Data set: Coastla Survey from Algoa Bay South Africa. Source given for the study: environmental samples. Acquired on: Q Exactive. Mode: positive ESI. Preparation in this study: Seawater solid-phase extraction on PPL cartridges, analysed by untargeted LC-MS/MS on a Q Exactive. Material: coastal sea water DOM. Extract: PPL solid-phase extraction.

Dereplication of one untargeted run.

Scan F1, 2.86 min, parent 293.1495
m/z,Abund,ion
81.0704,0.035,C6H9+
110.0604,0.043,C6H8NO+ loss of C9H13NO3
123.0800,0.043,C8H11O+ loss of C7H10N2O3
124.0756,0.072,C7H10NO+ loss of C8H11NO3
137.0599,0.040,C8H9O2+ loss of C7H12N2O2
202.1231,0.035,C13H16NO+ loss of C2H5NO3
206.1173,0.175,C12H16NO2+ loss of C3H5NO2
230.1172,0.036,C14H16NO2+ loss of CH5NO2
231.1494,0.040,C14H19N2O+ loss of CH2O3
247.1085,0.035,C13H15N2O3+ loss of C2H6O
247.1452,0.076,C14H19N2O2+ loss of CH2O2
249.1608,0.041,C14H21N2O2+ loss of CO2
257.1270,0.039,
258.1133,0.038,C15H16NO3+ loss of H2O + NH3
275.1031,0.067,
275.1404,0.236,C15H19N2O3+ loss of H2O
276.1249,0.041,
293.1505,1.000,C15H21N2O4+ precursor
Best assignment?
The ion is C15H21N2O4+.

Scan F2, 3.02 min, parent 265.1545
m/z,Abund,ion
107.0860,0.028,C8H11+ loss of C6H10N2O3
119.0857,0.021,C9H11+ loss of C5H10N2O3
120.0810,0.181,C8H10N+ loss of C6H11NO3
145.1015,0.020,
149.0964,0.019,C10H13O+ loss of C4H8N2O2
152.0934,0.040,
159.0807,0.019,C11H11O+ loss of C3H10N2O2
159.1172,0.024,
177.0911,0.024,C11H13O2+ loss of C3H8N2O
187.1122,0.026,C13H15O+ loss of CH6N2O2
202.1232,0.025,C13H16NO+ loss of CH5NO2
220.0968,0.025,C12H14NO3+ loss of C2H7N
220.1332,0.022,C13H18NO2+ loss of CH3NO
229.1344,0.172,C14H17N2O+ loss of 2 H2O
247.1079,0.066,
247.1440,0.234,C14H19N2O2+ loss of H2O
248.1285,0.023,C14H18NO3+ loss of NH3
265.1554,1.000,C14H21N2O3+ precursor
Identity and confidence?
The ion is C14H21N2O3+.

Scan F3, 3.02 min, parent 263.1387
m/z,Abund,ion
158.0604,0.036,C10H8NO+ loss of C4H11NO2
175.1120,0.037,C12H15O+ loss of C2H4N2O2
202.1101,0.045,
217.1334,0.052,C13H17N2O+ loss of CH2O2
218.1180,0.036,C13H16NO2+ loss of CH3NO
219.0771,0.053,C11H11N2O3+ loss of C3H8
245.1288,0.873,C14H17N2O2+ loss of H2O
246.1134,0.062,C14H16NO3+ loss of NH3
263.1399,1.000,C14H19N2O3+ precursor
Which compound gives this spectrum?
The ion is C14H19N2O3+.

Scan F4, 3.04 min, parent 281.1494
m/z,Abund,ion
82.9454,0.054,
95.0495,0.048,C6H7O+ loss of C8H14N2O3
100.0760,0.082,C5H10NO+ loss of C9H11NO3
121.1014,0.049,
163.0866,0.291,C9H11N2O+ loss of C5H10O3
165.1021,0.055,C9H13N2O+ loss of C5H8O3
175.1120,0.062,C12H15O+ loss of C2H6N2O3
181.0970,0.114,C9H13N2O2+ loss of C5H8O2
191.1069,0.047,C12H15O2+ loss of C2H6N2O2
203.1064,0.055,C13H15O2+ loss of CH6N2O2
222.9853,0.067,
236.1282,0.094,C13H18NO3+ loss of CH3NO
245.1290,0.048,C14H17N2O2+ loss of 2 H2O
246.1121,0.049,C14H16NO3+ loss of H2O + NH3
263.1032,0.058,
263.1382,0.256,
264.1219,0.110,
281.1484,1.000,C14H21N2O4+ precursor
What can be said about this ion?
The ion is C14H21N2O4+.

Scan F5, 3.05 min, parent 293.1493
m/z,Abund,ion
124.0755,0.064,C7H10NO+ loss of C8H11NO3
136.0757,0.063,C8H10NO+ loss of C7H11NO3
162.0925,0.033,C10H12NO+ loss of C5H9NO3
187.1120,0.039,C13H15O+ loss of C2H6N2O3
190.0866,0.039,C11H12NO2+ loss of C4H9NO2
204.1385,0.042,C13H18NO+ loss of C2H3NO3
230.1180,0.064,C14H16NO2+ loss of CH5NO2
231.1132,0.041,C13H15N2O2+ loss of C2H6O2
231.1501,0.039,C14H19N2O+ loss of CH2O3
232.0968,0.031,C13H14NO3+ loss of C2H7NO
233.1295,0.039,C13H17N2O2+ loss of C2H4O2
247.1441,0.044,C14H19N2O2+ loss of CH2O2
257.1266,0.040,
258.1119,0.034,
275.1024,0.050,
275.1389,0.298,C15H19N2O3+ loss of H2O
276.1227,0.065,C15H18NO4+ loss of NH3
293.1502,1.000,C15H21N2O4+ precursor
Identity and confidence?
The ion is C15H21N2O4+.

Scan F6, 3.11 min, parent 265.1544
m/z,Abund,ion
219.1496,0.177,C13H19N2O+ loss of CH2O2
229.1353,0.038,
242.0334,0.045,
247.1444,0.673,C14H19N2O2+ loss of H2O
248.0912,0.039,
260.0440,0.058,
265.1551,1.000,C14H21N2O3+ precursor
What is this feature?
The ion is C14H21N2O3+.

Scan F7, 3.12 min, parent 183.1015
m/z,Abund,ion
81.0705,0.120,C6H9+ loss of C4H6O3
93.0704,0.204,C7H9+ loss of C3H6O3
95.0496,0.077,C6H7O+ loss of C4H8O2
95.0860,0.247,C7H11+ loss of C3H4O3
97.0653,0.257,C6H9O+ loss of C4H6O2
99.0445,1.000,C5H7O2+ loss of C5H8O
109.1015,0.106,C8H13+ loss of C2H2O3
113.9639,0.141,
119.0858,0.150,C9H11+ loss of CH2O2 + H2O
123.0807,0.416,C8H11O+ loss of C2H4O2
125.0599,0.416,C7H9O2+ loss of C3H6O
127.0755,0.172,C7H11O2+ loss of C3H4O
137.0961,0.355,C9H13O+ loss of CH2O2
141.0910,0.111,C8H13O2+ loss of C2H2O
147.0805,0.181,C10H11O+ loss of 2 H2O
155.1066,0.216,C9H15O2+ loss of CO
165.0909,0.407,C10H13O2+ loss of H2O
183.1014,0.425,C10H15O3+ precursor
What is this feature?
The ion is C10H15O3+.

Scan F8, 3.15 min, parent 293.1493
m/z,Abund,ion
105.0704,0.030,C8H9+ loss of C7H12N2O4
122.0602,0.087,C7H8NO+ loss of C8H13NO3
124.0760,0.083,C7H10NO+ loss of C8H11NO3
136.0757,0.049,C8H10NO+ loss of C7H11NO3
138.0916,0.036,C8H12NO+ loss of C7H9NO3
147.0915,0.211,C9H11N2+ loss of C6H10O4
159.1175,0.035,
203.0844,0.033,
207.1133,0.041,C11H15N2O2+ loss of C4H6O2
230.1179,0.042,C14H16NO2+ loss of CH5NO2
247.1447,0.044,C14H19N2O2+ loss of CH2O2
248.1283,0.060,C14H18NO3+ loss of CH3NO
257.1279,0.037,C15H17N2O2+ loss of 2 H2O
258.1117,0.033,
275.1021,0.093,
275.1386,0.232,C15H19N2O3+ loss of H2O
276.1227,0.105,C15H18NO4+ loss of NH3
293.1500,1.000,C15H21N2O4+ precursor
Best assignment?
The ion is C15H21N2O4+.

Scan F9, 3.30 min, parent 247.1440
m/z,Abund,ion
85.0289,0.021,C4H5O2+ loss of C10H14N2
119.0858,0.025,C9H11+ loss of C5H8N2O2
124.0870,0.046,
159.1170,0.023,
174.0917,0.021,C11H12NO+ loss of C3H7NO
188.0695,0.034,
201.1390,0.194,C13H17N2+ loss of CH2O2
229.1338,0.514,C14H17N2O+ loss of H2O
247.1445,1.000,C14H19N2O2+ precursor
Annotation?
The ion is C14H19N2O2+.

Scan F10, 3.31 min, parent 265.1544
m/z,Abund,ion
84.0449,0.145,C4H6NO+ loss of C10H15NO2
91.0548,0.119,C7H7+ loss of C7H14N2O3
120.0809,0.117,C8H10N+ loss of C6H11NO3
123.0807,0.038,C8H11O+ loss of C6H10N2O2
124.0758,0.056,C7H10NO+ loss of C7H11NO2
129.0658,0.084,C5H9N2O2+ loss of C9H12O
130.0499,0.683,C5H8NO3+ loss of C9H13N
136.0755,0.136,C8H10NO+ loss of C6H11NO2
147.0763,0.096,C5H11N2O3+ loss of C9H10
166.0862,0.227,C9H12NO2+ loss of C5H9NO
201.1274,0.046,
205.1225,0.054,C13H17O2+ loss of CH4N2O
220.1336,0.062,C13H18NO2+ loss of CH3NO
247.1079,0.039,
247.1429,0.179,
248.0923,0.043,
248.1287,0.068,C14H18NO3+ loss of NH3
265.1547,1.000,C14H21N2O3+ precursor
What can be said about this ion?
The ion is C14H21N2O3+.

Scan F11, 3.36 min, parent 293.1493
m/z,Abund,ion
124.0762,0.085,C7H10NO+ loss of C8H11NO3
136.0760,0.095,C8H10NO+ loss of C7H11NO3
138.0915,0.076,C8H12NO+ loss of C7H9NO3
139.0756,0.085,C8H11O2+ loss of C7H10N2O2
159.1172,0.051,
187.1121,0.059,C13H15O+ loss of C2H6N2O3
230.1176,0.073,C14H16NO2+ loss of CH5NO2
233.1290,0.049,C13H17N2O2+ loss of C2H4O2
243.1134,0.063,C14H15N2O2+ loss of CH6O2
247.1453,0.048,C14H19N2O2+ loss of CH2O2
248.1279,0.066,C14H18NO3+ loss of CH3NO
257.1279,0.091,C15H17N2O2+ loss of 2 H2O
258.1128,0.063,C15H16NO3+ loss of H2O + NH3
261.1238,0.053,C14H17N2O3+ loss of CH4O
275.1012,0.064,
275.1388,0.410,C15H19N2O3+ loss of H2O
276.1239,0.062,C15H18NO4+ loss of NH3
293.1498,1.000,C15H21N2O4+ precursor
What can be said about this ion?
The ion is C15H21N2O4+.

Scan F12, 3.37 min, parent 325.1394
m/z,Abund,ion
101.0422,0.121,
107.0856,0.055,C8H11+
122.0600,0.058,C7H8NO+
140.0706,1.000,C7H10NO2+ loss of C8H11NO4
147.1166,0.052,C11H15+ loss of C4H6N2O6
173.0954,0.051,C12H13O+ loss of C3H8N2O5
175.1118,0.061,C12H15O+ loss of C3H6N2O5
176.1064,0.044,C11H14NO+ loss of C4H7NO5
183.0764,0.676,C8H11N2O3+ loss of C7H10O3
243.1385,0.048,
262.1076,0.054,C14H16NO4+ loss of CH5NO2
264.1233,0.090,C14H18NO4+ loss of CH3NO2
279.1336,0.080,C14H19N2O4+ loss of CH2O2
280.1179,0.160,C14H18NO5+ loss of CH3NO
289.1144,0.055,
307.1255,0.178,
307.1612,0.047,
308.1146,0.078,
Annotation?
C15H21N2O6+; most likely C15H20N2O6 as [M+H]+. No structure assigned.

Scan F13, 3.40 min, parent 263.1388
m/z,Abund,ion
95.0496,0.038,C6H7O+ loss of C8H12N2O2
116.0711,0.101,C5H10NO2+ loss of C9H9NO
119.0858,0.045,C9H11+ loss of C5H8N2O3
120.0810,0.113,C8H10N+ loss of C6H9NO3
123.0807,0.035,C8H11O+ loss of C6H8N2O2
131.0860,0.036,C10H11+ loss of C4H8N2O3
147.1165,0.035,C11H15+ loss of C3H4N2O3
157.0765,0.043,C10H9N2+ loss of C4H10O3
161.0963,0.039,C11H13O+ loss of C3H6N2O2
175.1123,0.042,C12H15O+ loss of C2H4N2O2
199.1120,0.035,
203.1068,0.051,C13H15O2+ loss of CH4N2O
206.1175,0.045,C12H16NO2+ loss of C2H3NO
217.1233,0.043,
218.1177,0.036,C13H16NO2+ loss of CH3NO
245.1280,0.183,C14H17N2O2+ loss of H2O
246.1127,0.059,C14H16NO3+ loss of NH3
263.1393,1.000,C14H19N2O3+ precursor
Which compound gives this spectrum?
Best ion formula, uncertain: C14H19N2O3+.

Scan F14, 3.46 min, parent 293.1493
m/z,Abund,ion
105.0705,0.039,C8H9+ loss of C7H12N2O4
124.0757,0.058,C7H10NO+ loss of C8H11NO3
136.0760,0.047,C8H10NO+ loss of C7H11NO3
138.0912,0.064,C8H12NO+ loss of C7H9NO3
162.0916,0.050,C10H12NO+ loss of C5H9NO3
178.1096,0.065,C10H14N2O+•
187.1118,0.044,C13H15O+ loss of C2H6N2O3
229.1369,0.077,
230.1178,0.055,C14H16NO2+ loss of CH5NO2
233.1313,0.113,
234.1129,0.063,C13H16NO3+ loss of C2H5NO
247.1450,0.155,C14H19N2O2+ loss of CH2O2
248.1279,0.121,C14H18NO3+ loss of CH3NO
249.1607,0.064,C14H21N2O2+ loss of CO2
257.1305,0.089,
275.1394,0.510,C15H19N2O3+ loss of H2O
276.1218,0.077,
293.1495,1.000,C15H21N2O4+ precursor
What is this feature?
The ion is C15H21N2O4+.

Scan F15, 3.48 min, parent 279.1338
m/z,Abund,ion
80.9483,0.148,
107.0858,0.101,C8H11+ loss of C6H8N2O4
119.0858,0.140,C9H11+ loss of C5H8N2O4
133.1011,0.107,
138.0910,0.089,C8H12NO+ loss of C6H7NO3
145.1014,0.100,
149.0232,0.152,C8H5O3+ loss of C6H14N2O
161.0962,0.107,C11H13O+ loss of C3H6N2O3
163.0867,0.989,C9H11N2O+ loss of C5H8O3
173.0967,0.160,C12H13O+ loss of C2H6N2O3
185.0706,0.120,C11H9N2O+ loss of C3H10O3
216.1023,0.106,C13H14NO2+ loss of CH5NO2
219.0573,0.142,
234.1129,0.108,C13H16NO3+ loss of CH3NO
261.1218,0.260,
261.1623,0.215,
262.1076,0.185,C14H16NO4+ loss of NH3
279.1336,1.000,C14H19N2O4+ precursor
What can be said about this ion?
Best ion formula, uncertain: C14H19N2O4+. Another ion of the same compound would help confirm this.

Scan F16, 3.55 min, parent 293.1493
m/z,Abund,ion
108.0811,0.051,C7H10N+ loss of C8H11NO4
122.0603,0.050,C7H8NO+ loss of C8H13NO3
124.0758,0.065,C7H10NO+ loss of C8H11NO3
136.0758,0.118,C8H10NO+ loss of C7H11NO3
138.0555,0.052,C7H8NO2+ loss of C8H13NO2
138.0917,0.058,C8H12NO+ loss of C7H9NO3
152.0706,0.083,C8H10NO2+ loss of C7H11NO2
175.0991,0.059,C11H13NO+•
187.1117,0.057,C13H15O+ loss of C2H6N2O3
190.0859,0.064,C11H12NO2+ loss of C4H9NO2
230.1176,0.058,C14H16NO2+ loss of CH5NO2
247.1440,0.155,C14H19N2O2+ loss of CH2O2
248.1280,0.155,C14H18NO3+ loss of CH3NO
257.1271,0.068,
258.1122,0.233,C15H16NO3+ loss of H2O + NH3
275.1392,0.518,C15H19N2O3+ loss of H2O
276.1219,0.098,
293.1495,1.000,C15H21N2O4+ precursor
Which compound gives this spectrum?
C15H21N2O4+; most likely C15H20N2O4 as [M+H]+. No structure assigned.
Ranked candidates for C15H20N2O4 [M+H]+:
  Bripiodionen, CC(C)C1OC(=C2C(=O)C(CC(N)=O)N=C2O)C=CC1C, p=0.06
  Epiderstatin, CC1CC(C)C(O)=NC1=CC(=O)CC1CC(=O)N=C(O)C1, p=0.05
  none of these, p=0.89

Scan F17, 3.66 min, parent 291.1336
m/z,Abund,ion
124.0761,0.077,C7H10NO+ loss of C8H9NO3
138.0914,0.059,C8H12NO+ loss of C7H7NO3
154.0503,0.075,C7H8NO3+ loss of C8H11NO
175.1119,0.046,C12H15O+ loss of C3H4N2O3
185.0959,0.055,C13H13O+ loss of C2H6N2O3
202.1228,0.049,C13H16NO+ loss of C2H3NO3
203.1055,0.052,
228.1017,0.122,C14H14NO2+ loss of CH5NO2
242.1050,0.056,C14H14N2O2+•
243.1133,0.042,C14H15N2O2+ loss of CH4O2
245.1303,0.172,
246.1110,0.104,
255.1118,0.051,
263.1388,0.042,C14H19N2O3+ loss of CO
273.1236,0.347,C15H17N2O3+ loss of H2O
273.1534,0.057,
274.1073,0.069,C15H16NO4+ loss of NH3
291.1331,1.000,C15H19N2O4+ precursor
What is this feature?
The ion is C15H19N2O4+.

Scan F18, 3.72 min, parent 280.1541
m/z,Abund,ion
85.0289,1.000,C4H5O2+ loss of C11H17NO2
91.0547,0.081,C7H7+ loss of C8H15NO4
144.1019,0.161,C7H14NO2+ loss of C8H8O2
221.0806,0.103,C12H13O4+ loss of C3H9N
280.1547,0.542,C15H22NO4+ precursor
What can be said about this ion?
The ion is C15H22NO4+. Likely class: Fatty Acyls.

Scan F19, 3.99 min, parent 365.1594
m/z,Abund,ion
109.0652,0.100,C7H9O+
119.0858,0.097,C9H11+
145.1009,0.106,
161.0962,0.123,C11H13O+
201.0912,0.102,C13H13O2+ loss of C6H12O5
213.1273,0.110,C15H17O+ loss of C4H8O6
241.1223,0.101,C16H17O2+ loss of C3H8O5
255.1382,0.101,C17H19O2+ loss of C2H6O5
259.1331,0.147,C16H19O3+ loss of C3H6O4
283.1335,0.112,C18H19O3+ loss of CH6O4
287.1295,0.096,
301.1429,0.170,C18H21O4+ loss of CH2O2 + H2O
319.1564,0.100,
329.1403,0.135,
347.1130,0.141,
347.1500,0.397,C19H23O6+ loss of H2O
348.1470,0.134,
365.1589,1.000,C19H25O7+ precursor
Which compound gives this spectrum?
C19H25O7+; most likely C19H24O7 as [M+H]+. No structure assigned.

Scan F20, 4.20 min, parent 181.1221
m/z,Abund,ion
79.0549,0.093,C6H7+ loss of C5H10O2
83.0497,0.269,C5H7O+ loss of C6H10O
93.0703,0.183,C7H9+ loss of C4H8O2
95.0495,0.126,C6H7O+ loss of C5H10O
95.0860,0.137,C7H11+ loss of C4H6O2
97.0652,0.192,C6H9O+ loss of C5H8O
107.0859,0.180,C8H11+ loss of C3H6O2
121.1013,0.347,
123.0806,0.258,C8H11O+ loss of C3H6O
125.0598,0.666,C7H9O2+ loss of C4H8
135.0807,0.156,
135.1167,0.099,C10H15+ loss of CH2O2
139.1117,0.448,C9H15O+ loss of C2H2O
145.1011,0.133,
146.0634,0.095,
163.1117,1.000,C11H15O+ loss of H2O
164.0720,0.099,
181.1230,0.459,C11H17O2+ precursor
Which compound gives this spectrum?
The ion is C11H17O2+.

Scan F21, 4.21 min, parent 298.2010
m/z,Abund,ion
86.0609,0.043,C4H8NO+
87.0446,0.090,C4H7O2+
98.0605,0.514,C5H8NO+
116.0709,1.000,C5H10NO2+ loss of C11H18O2
184.1341,0.053,C10H18NO2+ loss of C6H10O2
228.1236,0.041,C11H18NO4+ loss of C5H10
230.1387,0.560,C11H20NO4+ loss of C5H8
263.1385,0.129,
281.1466,0.102,
298.2028,0.518,C16H28NO4+ precursor
Which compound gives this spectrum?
C16H28NO4+; most likely C16H27NO4 as [M+H]+. No structure assigned.

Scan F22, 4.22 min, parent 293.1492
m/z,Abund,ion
124.0759,0.070,C7H10NO+ loss of C8H11NO3
138.0914,0.056,C8H12NO+ loss of C7H9NO3
202.1228,0.201,C13H16NO+ loss of C2H5NO3
212.1067,0.099,C14H14NO+ loss of CH7NO3
220.1332,0.258,C13H18NO2+ loss of C2H3NO2
228.0889,0.217,C13H12N2O2+•
229.0979,0.261,C13H13N2O2+ loss of C2H8O2
229.1365,0.072,
230.1176,0.054,C14H16NO2+ loss of CH5NO2
242.1048,0.370,C14H14N2O2+•
247.1427,0.050,
248.1277,0.065,C14H18NO3+ loss of CH3NO
257.1285,1.000,C15H17N2O2+ loss of 2 H2O
258.1122,0.054,C15H16NO3+ loss of H2O + NH3
264.1229,0.241,C14H18NO4+ loss of CH3N
275.1393,0.640,C15H19N2O3+ loss of H2O
276.1216,0.112,
293.1460,0.305,
What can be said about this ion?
C15H21N2O4+; most likely C15H20N2O4 as [M+H]+. No structure assigned.

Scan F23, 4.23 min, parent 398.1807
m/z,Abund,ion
253.1225,0.163,C17H17O2+ loss of C2H11NO6
255.1385,0.225,C17H19O2+ loss of C2H9NO6
257.1172,0.264,C16H17O3+ loss of C3H11NO5
271.1326,0.240,C17H19O3+ loss of C2H9NO5
275.1277,0.252,C16H19O4+ loss of C3H9NO4
281.1173,0.245,C18H17O3+ loss of CH11NO5
299.1275,0.370,C18H19O4+ loss of CH9NO4
299.1647,0.195,
317.1385,0.620,C18H21O5+ loss of CH7NO3
327.1229,0.247,C19H19O5+ loss of H9NO3
335.1494,0.398,C18H23O6+ loss of CH5NO2
345.1331,0.537,C19H21O6+ loss of 2 H2O + NH3
345.1703,0.283,
363.1435,1.000,C19H23O7+ loss of H2O + NH3
363.1819,0.239,
380.1669,0.165,
381.1168,0.180,
381.1565,0.738,
Identity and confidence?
C19H28NO8+; most likely C19H24O8 as [M+NH4]+. No structure assigned.

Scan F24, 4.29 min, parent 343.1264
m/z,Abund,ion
95.0496,0.015,C6H7O+
107.0857,0.017,C8H11+
109.0651,0.016,C7H9O+
119.0857,0.020,C9H11+
121.1014,0.016,
133.1010,0.014,
144.0414,0.017,C7H7NNaO+ loss of C9H13NO4
145.1012,0.015,
148.0365,0.040,C6H7NNaO2+ loss of C10H13NO3
160.0735,0.027,C8H11NNaO+ loss of C8H9NO4
161.0956,0.018,C11H13O+ loss of C5H7N2NaO4
183.1161,0.015,
204.0629,0.205,C9H11NNaO3+ loss of C7H9NO2
206.0423,0.082,C8H9NNaO4+ loss of C8H11NO
207.0501,0.261,C8H10NNaO4+•
325.1160,0.029,C16H18N2NaO4+ loss of H2O
326.1270,0.014,
343.1256,1.000,C16H20N2NaO5+ precursor
What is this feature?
The ion is C16H20N2NaO5+. Another ion of the same compound would help confirm this.

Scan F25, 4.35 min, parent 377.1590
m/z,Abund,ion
109.0651,0.070,C7H9O+
121.0652,0.049,C8H9O+
123.0803,0.058,C8H11O+
147.0806,0.052,C10H11O+
157.1008,0.049,C12H13+
173.0959,0.056,C12H13O+
195.1164,0.058,C15H15+ loss of C5H10O7
197.0961,0.059,C14H13O+ loss of C6H12O6
225.1275,0.056,C16H17O+ loss of C4H8O6
243.1374,0.054,C16H19O2+ loss of C4H6O5
271.1330,0.056,C17H19O3+ loss of C3H6O4
295.1337,0.063,C19H19O3+ loss of CH6O4
299.1293,0.066,C18H19O4+ loss of C2H6O3
313.1442,0.121,C19H21O4+ loss of CH2O2 + H2O
331.1565,0.079,
341.1380,0.081,C20H21O5+ loss of 2 H2O
359.1495,0.290,C20H23O6+ loss of H2O
377.1592,1.000,C20H25O7+ precursor
Which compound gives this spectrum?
The ion is C20H25O7+.

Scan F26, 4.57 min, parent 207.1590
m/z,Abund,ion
91.0548,0.110,C7H7+ loss of C3H16O4
105.0699,0.152,C8H9+ loss of C2H14O4
107.0857,0.133,C8H11+ loss of C2H12O4
109.0649,0.136,C7H9O+ loss of C3H14O3
119.0858,0.227,C9H11+ loss of CH12O4
123.0808,0.106,C8H11O+ loss of C2H12O3
131.1068,1.000,C7H15O2+ loss of C3H8O2
133.1012,0.188,
143.0856,0.100,
147.0804,0.154,
147.1165,0.215,
149.0962,0.265,
161.0961,0.261,
165.0912,0.112,
165.1275,0.105,
189.0914,0.099,
189.1270,0.205,
190.1229,0.271,
Best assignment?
C10H23O4+; most likely C10H22O4 as [M+H]+. No structure assigned. Likely class: Organooxygen compounds.

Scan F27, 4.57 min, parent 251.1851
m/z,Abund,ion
95.0496,0.107,C6H7O+ loss of C6H20O4
105.0700,0.100,C8H9+ loss of C4H18O5
107.0860,0.094,C8H11+ loss of C4H16O5
117.0912,1.000,C6H13O2+ loss of C6H14O3
119.0859,0.089,C9H11+ loss of C3H16O5
121.1012,0.120,
145.1010,0.131,
159.1176,0.105,
163.1115,0.117,C11H15O+ loss of CH12O4
173.0965,0.100,
175.1327,0.114,C9H19O3+ loss of C3H8O2
187.1122,0.121,
191.1058,0.104,
205.1205,0.093,
219.1129,0.131,
233.1148,0.162,
233.1506,0.093,
251.1874,0.201,C12H27O5+ precursor
Annotation?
C12H27O5+; most likely C12H26O5 as [M+H]+. No structure assigned.

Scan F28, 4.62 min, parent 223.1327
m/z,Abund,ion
85.0300,0.158,
93.0703,0.061,C7H9+ loss of C6H10O3
107.0859,0.283,C8H11+ loss of C5H8O3
119.0858,0.096,C9H11+ loss of C4H8O3
121.1013,0.188,
125.0599,0.237,C7H9O2+ loss of C6H10O
125.0962,0.138,C8H13O+ loss of C5H6O2
137.0597,0.070,C8H9O2+ loss of C5H10O
139.0754,0.158,C8H11O2+ loss of C5H8O
145.1012,0.218,
149.0597,0.198,C9H9O2+ loss of C4H10O
159.1169,0.102,
163.0753,0.137,C10H11O2+ loss of C3H8O
163.1117,0.693,C11H15O+ loss of C2H4O2
167.0703,1.000,C9H11O3+ loss of C4H8
181.1223,0.103,C11H17O2+ loss of C2H2O
205.1222,0.475,C13H17O2+ loss of H2O
223.1312,0.220,C13H19O3+ precursor
What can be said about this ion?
The ion is C13H19O3+.

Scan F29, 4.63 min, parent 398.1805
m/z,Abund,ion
157.1017,0.141,C12H13+
215.1077,0.146,C14H15O2+ loss of C5H13NO6
243.1385,0.149,C16H19O2+ loss of C3H9NO6
257.1174,0.146,C16H17O3+ loss of C3H11NO5
271.1340,0.242,C17H19O3+ loss of C2H9NO5
275.1280,0.166,C16H19O4+ loss of C3H9NO4
289.1436,0.191,C17H21O4+ loss of C2H7NO4
299.1280,0.310,C18H19O4+ loss of CH9NO4
299.1649,0.161,
301.1440,0.150,C18H21O4+ loss of CH7NO4
317.1387,0.546,C18H21O5+ loss of CH7NO3
327.1582,0.167,
335.1489,0.374,C18H23O6+ loss of CH5NO2
345.1332,0.462,C19H21O6+ loss of 2 H2O + NH3
345.1703,0.279,
363.1435,1.000,C19H23O7+ loss of H2O + NH3
363.1812,0.252,
381.1534,0.702,
What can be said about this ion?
C19H28NO8+; most likely C19H24O8 as [M+NH4]+. No structure assigned.
